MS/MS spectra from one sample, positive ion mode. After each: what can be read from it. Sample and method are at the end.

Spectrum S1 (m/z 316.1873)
60.0450:9[C2H6NO+] 70.0656:100[C4H8N+] 72.0812:15[C4H10N+] 84.0448:9[C4H6NO+] 84.0811:23[C5H10N+] 86.0967:53[C5H12N+] 110.0717:8[C5H8N3+] 129.1024:20 130.0868:6[C6H12NO2+ loss of C8H14N2O3] 132.1023:6[C6H14NO2+ loss of C8H12N2O3] 157.0977:52[C7H13N2O2+ loss of C7H13NO3] 185.0925:27[C8H13N2O3+ loss of C6H13NO2] 229.1552:41[C11H21N2O3+ loss of C3H5NO2] 316.1849:8[C14H26N3O5+ precursor]
Which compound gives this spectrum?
Likely formula C14H25N3O5 ([M+H]+, ion C14H26N3O5+). (p = 0.96). Eluted at 1.0 min.
Candidates for C14H25N3O5 [M+H]+, with the chance of each: Ser-Pro-Leu, CC(C)CC(NC(=O)C1CCCN1C(=O)C(N)CO)C(=O)O (12%); Ser-Pro-Ile, CCC(C)C(NC(=O)C1CCCN1C(=O)C(N)CO)C(=O)O (6%); not listed (82%)

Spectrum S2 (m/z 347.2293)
70.0656:18[C4H8N+] 72.0812:80[C4H10N+] 84.0446:26[C4H6NO+] 84.0810:78[C5H10N+] 86.0967:80[C5H12N+] 101.0712:19[C4H9N2O+] 129.1024:100 130.0501:44[C5H8NO3+] 130.0865:20[C6H12NO2+] 147.0767:62[C5H11N2O3+] 147.1130:30[C6H15N2O2+] 173.1288:67[C8H17N2O2+ loss of C7H14N2O3] 201.1237:16[C9H17N2O3+ loss of C6H14N2O2] 347.2314:30[C15H31N4O5+ precursor]
What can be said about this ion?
Likely formula C15H30N4O5 ([M+H]+, ion C15H31N4O5+). Class: Polypeptides. (p = 0.97). Eluted at 0.3 min.

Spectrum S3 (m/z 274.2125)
60.0562:8 70.0656:42[C4H8N+] 72.0812:20[C4H10N+] 84.0810:100[C5H10N+ loss of C8H18N2O3] 86.0967:5[C5H12N+ loss of C8H16N2O3] 116.0708:5[C5H10NO2+ loss of C8H18N2O] 129.1024:9 130.0866:10[C6H12NO2+ loss of C7H16N2O] 158.0925:5[C6H12N3O2+ loss of C7H16O] 175.1198:28 175.1442:33[C8H19N2O2+ loss of C5H9NO] 229.1552:12[C11H21N2O3+ loss of C2H7N] 257.1601:8 274.2121:64[C13H28N3O3+ precursor]
Which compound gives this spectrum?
Formula only (level 4): C13H27N3O3, [M+H]+. Eluted at 0.3 min.

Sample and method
Organism or sample type: Mus musculus
Mass spectrometer: Q Exactive
Sample: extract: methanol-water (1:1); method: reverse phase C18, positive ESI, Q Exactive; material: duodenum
Dataset: ABX 3D Mouse Plates 1-16
Tags: 3DMouse
Accession: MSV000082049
